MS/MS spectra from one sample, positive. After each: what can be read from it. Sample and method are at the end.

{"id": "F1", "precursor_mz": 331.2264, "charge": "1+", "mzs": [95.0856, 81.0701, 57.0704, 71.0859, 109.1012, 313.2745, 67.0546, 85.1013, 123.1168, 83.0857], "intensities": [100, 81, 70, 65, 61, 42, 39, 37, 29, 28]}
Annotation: Composition C21H31O3+; not identified further. This ion alone may not settle the call. (p = 0.94). Retention time: 6.6 min.
Assigned peaks: 57.0704: C4H9+; 67.0546: C5H7+; 71.0859: C5H11+; 81.0701: C6H9+; 83.0857: C6H11+; 85.1013: C6H13+; 95.0856: C7H11+; 109.1012: C8H13+; 123.1168: C9H15+

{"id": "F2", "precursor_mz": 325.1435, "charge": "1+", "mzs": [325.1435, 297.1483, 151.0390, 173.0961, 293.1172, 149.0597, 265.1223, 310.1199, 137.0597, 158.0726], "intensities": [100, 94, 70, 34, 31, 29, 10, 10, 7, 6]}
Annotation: Composition C20H21O4+; not identified further. (p = 1.00). Retention time: 6.6 min.
Assigned peaks: 137.0597: C8H9O2+; 149.0597: C9H9O2+; 151.0390: C8H7O3+; 173.0961: C12H13O+; 265.1223: C18H17O2+ (loss of C2H4O2); 293.1172: C19H17O3+ (loss of CH4O); 297.1483: C19H21O3+ (loss of CO); 310.1199: C19H18O4+•; 325.1435: C20H21O4+ precursor

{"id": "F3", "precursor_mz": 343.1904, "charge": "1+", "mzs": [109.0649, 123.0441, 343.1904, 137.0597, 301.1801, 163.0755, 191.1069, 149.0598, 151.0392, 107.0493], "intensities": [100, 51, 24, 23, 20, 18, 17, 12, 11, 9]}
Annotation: Composition C21H27O4+; not identified further. (p = 0.99). Retention time: 6.5 min.
Assigned peaks: 107.0493: C7H7O+; 109.0649: C7H9O+; 123.0441: C7H7O2+; 137.0597: C8H9O2+; 149.0598: C9H9O2+; 151.0392: C8H7O3+; 163.0755: C10H11O2+; 191.1069: C12H15O2+; 301.1801: C19H25O3+ (loss of C2H2O); 343.1904: C21H27O4+ precursor

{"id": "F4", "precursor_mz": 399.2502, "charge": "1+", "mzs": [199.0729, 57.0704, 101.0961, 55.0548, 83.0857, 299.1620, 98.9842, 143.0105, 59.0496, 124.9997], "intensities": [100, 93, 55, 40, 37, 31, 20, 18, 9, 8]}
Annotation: Best structure, with high confidence: Tri(butoxyethyl)phosphate, CCCCOCCOP(=O)(OCCOCCCC)OCCOCCCC (C18H39O7P, [M+H]+). Class: Organic phosphoric acids and derivatives. (p = 0.97). Retention time: 6.6 min.
Candidates for C18H39O7P [M+H]+, with the chance of each: 97% Tri(butoxyethyl)phosphate, CCCCOCCOP(=O)(OCCOCCCC)OCCOCCCC; 3% something else
Assigned peaks: 55.0548: C4H7+; 57.0704: C4H9+ from *CCCC; 59.0496: C3H7O+; 83.0857: C6H11+; 98.9842: H4O4P+; 101.0961: C6H13O+ from *CCOCCCC; 124.9997: C2H6O4P+; 143.0105: C2H8O5P+; 199.0729: C6H16O5P+; 299.1620: C12H28O6P+ from *OP(=O)(OCCOCCCC)OCCOCCCC

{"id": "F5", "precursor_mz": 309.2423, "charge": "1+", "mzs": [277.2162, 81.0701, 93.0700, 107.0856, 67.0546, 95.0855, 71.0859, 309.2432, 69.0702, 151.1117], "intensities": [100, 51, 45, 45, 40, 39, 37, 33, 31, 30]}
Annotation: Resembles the [M+H]+ spectrum of FA 18:3;O (m/z 295.2268); the precursor differs by +CH2. (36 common, 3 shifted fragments) Likely C19H32O3, observed as [M+H]+. Suggests one more CH2 (methylated form or homolog). Treat the relationship as a lead only. Retention time: 6.5 min.
Assigned peaks: 67.0546: C5H7+; 69.0702: C5H9+; 71.0859: C5H11+; 81.0701: C6H9+; 93.0700: C7H9+; 95.0855: C7H11+; 107.0856: C8H11+; 151.1117: C10H15O+; 277.2162: C18H29O2+ (loss of CH4O); 309.2432: C19H33O3+ precursor

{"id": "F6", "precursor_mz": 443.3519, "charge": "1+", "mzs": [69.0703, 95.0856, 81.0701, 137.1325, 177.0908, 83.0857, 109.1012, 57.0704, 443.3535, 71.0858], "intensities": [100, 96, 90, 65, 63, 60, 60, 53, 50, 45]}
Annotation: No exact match. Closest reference: cholestan-6-oxo-3,5-diol (LMST01010126), CC(C)CCCC(C)C1CCC2C3CC(=O)C4(O)CC(O)CCC4(C)C3CCC12C ([M+H-H2O]+ 401.3414), shifted by +42.0106 (+C2H2O). 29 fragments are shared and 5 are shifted. Ion formula C29H47O3+. The scaffold is a hypothesis. Retention time: 6.5 min.
Assigned peaks: 57.0704: C4H9+; 69.0703: C5H9+; 71.0858: C5H11+; 81.0701: C6H9+; 83.0857: C6H11+; 95.0856: C7H11+; 109.1012: C8H13+; 177.0908: C11H13O2+; 443.3535: C29H47O3+ precursor

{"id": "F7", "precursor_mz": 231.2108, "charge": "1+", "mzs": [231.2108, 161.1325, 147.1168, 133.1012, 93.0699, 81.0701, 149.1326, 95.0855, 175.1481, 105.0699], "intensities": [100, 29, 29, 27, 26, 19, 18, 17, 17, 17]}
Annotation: Composition C17H27+; not identified further. (p = 1.00). Retention time: 6.6 min.
Assigned peaks: 81.0701: C6H9+; 93.0699: C7H9+; 95.0855: C7H11+; 105.0699: C8H9+; 149.1326: C11H17+ (loss of C6H10); 161.1325: C12H17+ (loss of C5H10); 175.1481: C13H19+ (loss of C4H8); 231.2108: C17H27+ precursor

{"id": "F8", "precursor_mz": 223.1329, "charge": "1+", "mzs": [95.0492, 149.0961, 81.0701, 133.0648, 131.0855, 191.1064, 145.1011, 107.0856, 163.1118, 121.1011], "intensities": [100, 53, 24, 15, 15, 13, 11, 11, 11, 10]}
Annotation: Composition C13H19O3+; not identified further. (p = 1.00). Retention time: 6.6 min.
Assigned peaks: 81.0701: C6H9+; 95.0492: C6H7O+; 107.0856: C8H11+; 131.0855: C10H11+ (loss of C3H8O3); 133.0648: C9H9O+ (loss of C4H10O2); 149.0961: C10H13O+ (loss of C3H6O2); 163.1118: C11H15O+ (loss of C2H4O2); 191.1064: C12H15O2+ (loss of CH4O)

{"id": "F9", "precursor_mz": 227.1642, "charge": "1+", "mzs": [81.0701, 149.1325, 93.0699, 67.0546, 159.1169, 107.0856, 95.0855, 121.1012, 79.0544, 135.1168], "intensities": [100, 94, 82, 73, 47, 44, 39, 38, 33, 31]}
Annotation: Likely formula C13H22O3 ([M+H]+, ion C13H23O3+). Class: Fatty Acyls. (p = 0.78). Retention time: 6.6 min.
Assigned peaks: 67.0546: C5H7+; 79.0544: C6H7+; 81.0701: C6H9+; 93.0699: C7H9+; 95.0855: C7H11+; 107.0856: C8H11+; 149.1325: C11H17+ (loss of C2H6O3); 159.1169: C12H15+ (loss of CH8O3)

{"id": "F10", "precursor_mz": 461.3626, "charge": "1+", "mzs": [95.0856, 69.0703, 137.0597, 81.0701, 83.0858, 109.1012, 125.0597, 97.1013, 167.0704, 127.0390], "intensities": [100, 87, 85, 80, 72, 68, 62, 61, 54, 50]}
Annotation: Composition C29H49O4+; not identified further. Class: Prenol lipids. (p = 0.99). Retention time: 6.5 min.
Assigned peaks: 69.0703: C5H9+; 81.0701: C6H9+; 83.0858: C6H11+; 95.0856: C7H11+; 97.1013: C7H13+; 109.1012: C8H13+; 125.0597: C7H9O2+; 127.0390: C6H7O3+; 137.0597: C8H9O2+; 167.0704: C9H11O3+

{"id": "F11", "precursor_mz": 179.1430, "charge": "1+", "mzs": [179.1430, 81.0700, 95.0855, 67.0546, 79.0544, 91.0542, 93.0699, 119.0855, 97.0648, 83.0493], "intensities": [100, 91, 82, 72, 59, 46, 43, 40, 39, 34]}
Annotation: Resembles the [M+H-H2O]+ spectrum of FA 18:2 (m/z 263.2369); the precursor differs by -C6H12. (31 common, 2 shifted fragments) That gives C12H19O+. Retention time: 6.5 min.
Assigned peaks: 67.0546: C5H7+; 79.0544: C6H7+; 81.0700: C6H9+ (loss of C6H10O); 83.0493: C5H7O+ (loss of C7H12); 91.0542: C7H7+ (loss of C5H12O); 93.0699: C7H9+ (loss of C5H10O); 95.0855: C7H11+ (loss of C5H8O); 97.0648: C6H9O+ (loss of C6H10); 119.0855: C9H11+ (loss of C3H8O); 179.1430: C12H19O+ precursor

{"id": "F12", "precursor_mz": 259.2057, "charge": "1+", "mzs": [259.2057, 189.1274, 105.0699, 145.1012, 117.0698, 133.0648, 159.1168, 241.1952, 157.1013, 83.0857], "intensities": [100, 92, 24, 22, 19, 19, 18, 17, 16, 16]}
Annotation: Composition C18H27O+; not identified further. (p = 1.00). Retention time: 6.5 min.
Assigned peaks: 83.0857: C6H11+; 105.0699: C8H9+; 117.0698: C9H9+; 133.0648: C9H9O+; 157.1013: C12H13+; 159.1168: C12H15+; 189.1274: C13H17O+ (loss of C5H10); 241.1952: C18H25+ (loss of H2O); 259.2057: C18H27O+ precursor

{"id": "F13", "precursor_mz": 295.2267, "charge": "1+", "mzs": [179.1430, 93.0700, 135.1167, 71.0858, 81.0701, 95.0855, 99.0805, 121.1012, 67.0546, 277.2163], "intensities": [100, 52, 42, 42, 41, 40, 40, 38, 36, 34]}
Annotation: Lipid FA 18:3;O (C18H30O3, [M+H]+), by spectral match. Belongs to fatty acid. Retention time: 6.5 min.
Assigned peaks: 67.0546: C5H7+; 71.0858: C5H11+; 81.0701: C6H9+; 93.0700: C7H9+; 95.0855: C7H11+; 99.0805: C6H11O+; 179.1430: C12H19O+; 277.2163: C18H29O2+ (loss of H2O)

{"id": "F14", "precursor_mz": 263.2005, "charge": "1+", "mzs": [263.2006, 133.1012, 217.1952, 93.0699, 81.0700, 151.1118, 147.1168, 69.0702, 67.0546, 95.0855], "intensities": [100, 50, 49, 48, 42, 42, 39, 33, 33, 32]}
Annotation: Composition C17H27O2+; not identified further. (p = 1.00). Retention time: 6.6 min.
Assigned peaks: 67.0546: C5H7+; 69.0702: C5H9+; 81.0700: C6H9+; 93.0699: C7H9+; 95.0855: C7H11+; 151.1118: C10H15O+; 217.1952: C16H25+ (loss of CH2O2); 263.2006: C17H27O2+ precursor

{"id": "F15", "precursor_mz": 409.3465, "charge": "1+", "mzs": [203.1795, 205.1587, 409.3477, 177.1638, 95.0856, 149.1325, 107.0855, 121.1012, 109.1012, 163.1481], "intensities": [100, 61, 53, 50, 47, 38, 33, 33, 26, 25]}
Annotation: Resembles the [M+H-H2O]+ spectrum of Katonic acid (CC1(C(=O)O)CCC2(C)CCC3(C)C(=CCC4C5(C)CCC(O)C(C)(C)C5CCC43C)C2C1, m/z 439.3571); the precursor differs by -CH2O. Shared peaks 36, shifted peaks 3. Ion formula C29H45O+. Treat the relationship as a lead only. Retention time: 6.5 min.
Assigned peaks: 95.0856: C7H11+; 107.0855: C8H11+; 109.1012: C8H13+; 149.1325: C11H17+; 163.1481: C12H19+; 177.1638: C13H21+; 203.1795: C15H23+; 205.1587: C14H21O+; 409.3477: C29H45O+ precursor

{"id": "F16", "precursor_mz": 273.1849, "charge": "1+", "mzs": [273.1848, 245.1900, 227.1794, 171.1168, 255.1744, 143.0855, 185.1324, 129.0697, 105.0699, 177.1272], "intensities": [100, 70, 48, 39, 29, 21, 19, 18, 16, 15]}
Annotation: Composition C18H25O2+; not identified further. (p = 1.00). Retention time: 6.5 min.
Assigned peaks: 105.0699: C8H9+; 129.0697: C10H9+; 143.0855: C11H11+; 171.1168: C13H15+; 177.1272: C12H17O+ (loss of C6H8O); 185.1324: C14H17+ (loss of C4H8O2); 227.1794: C17H23+ (loss of CH2O2); 245.1900: C17H25O+ (loss of CO); 255.1744: C18H23O+ (loss of H2O); 273.1848: C18H25O2+ precursor

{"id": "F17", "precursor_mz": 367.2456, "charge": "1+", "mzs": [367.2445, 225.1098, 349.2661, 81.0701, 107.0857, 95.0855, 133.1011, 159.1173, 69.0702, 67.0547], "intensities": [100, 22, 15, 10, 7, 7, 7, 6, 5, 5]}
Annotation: Composition C19H36NaO5+; not identified further. This ion alone may not settle the call. (p = 0.94). Retention time: 6.5 min.
Assigned peaks: 67.0547: C5H7+; 69.0702: C5H9+; 81.0701: C6H9+; 95.0855: C7H11+; 107.0857: C8H11+; 159.1173: C12H15+; 225.1098: C10H18NaO4+; 367.2445: C19H36NaO5+ precursor

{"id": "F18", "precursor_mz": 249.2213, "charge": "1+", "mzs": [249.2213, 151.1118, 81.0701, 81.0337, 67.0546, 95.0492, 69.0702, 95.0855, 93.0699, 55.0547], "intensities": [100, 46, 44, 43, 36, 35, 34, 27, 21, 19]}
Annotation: Composition C17H29O+; not identified further. (p = 1.00). Retention time: 6.6 min.
Assigned peaks: 55.0547: C4H7+; 67.0546: C5H7+; 69.0702: C5H9+; 81.0337: C5H5O+; 81.0701: C6H9+; 93.0699: C7H9+; 95.0492: C6H7O+; 95.0855: C7H11+; 151.1118: C10H15O+ (loss of C7H14); 249.2213: C17H29O+ precursor

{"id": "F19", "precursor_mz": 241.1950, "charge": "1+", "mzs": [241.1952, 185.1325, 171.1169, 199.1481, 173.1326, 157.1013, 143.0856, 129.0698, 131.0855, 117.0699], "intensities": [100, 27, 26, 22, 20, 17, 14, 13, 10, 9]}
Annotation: Composition C18H25+; not identified further. (p = 0.99). Retention time: 6.6 min.
Assigned peaks: 117.0699: C9H9+; 129.0698: C10H9+; 131.0855: C10H11+; 143.0856: C11H11+ (loss of C7H14); 157.1013: C12H13+ (loss of C6H12); 171.1169: C13H15+ (loss of C5H10); 173.1326: C13H17+ (loss of C5H8); 185.1325: C14H17+ (loss of C4H8); 199.1481: C15H19+ (loss of C3H6); 241.1952: C18H25+ precursor

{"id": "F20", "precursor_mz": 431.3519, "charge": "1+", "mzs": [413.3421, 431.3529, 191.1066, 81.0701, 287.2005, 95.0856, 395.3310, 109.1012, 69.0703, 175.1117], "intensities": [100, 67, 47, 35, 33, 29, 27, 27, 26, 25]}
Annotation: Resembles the [M+H-H2O]+ spectrum of cholestan-6-oxo-3,5-diol (LMST01010126) (CC(C)CCCC(C)C1CCC2C3CC(=O)C4(O)CC(O)CCC4(C)C3CCC12C, m/z 401.3414); the precursor differs by +CH2O. 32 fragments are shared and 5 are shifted. That gives C28H47O3+. The formula is firmer than the structure. Retention time: 6.6 min.
Assigned peaks: 69.0703: C5H9+; 81.0701: C6H9+; 95.0856: C7H11+; 109.1012: C8H13+; 175.1117: C12H15O+; 287.2005: C19H27O2+; 395.3310: C28H43O+ (loss of 2 H2O); 413.3421: C28H45O2+ (loss of H2O); 431.3529: C28H47O3+ precursor

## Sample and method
Source given for the study: environmental samples
Acquired on: Q Exactive
Method: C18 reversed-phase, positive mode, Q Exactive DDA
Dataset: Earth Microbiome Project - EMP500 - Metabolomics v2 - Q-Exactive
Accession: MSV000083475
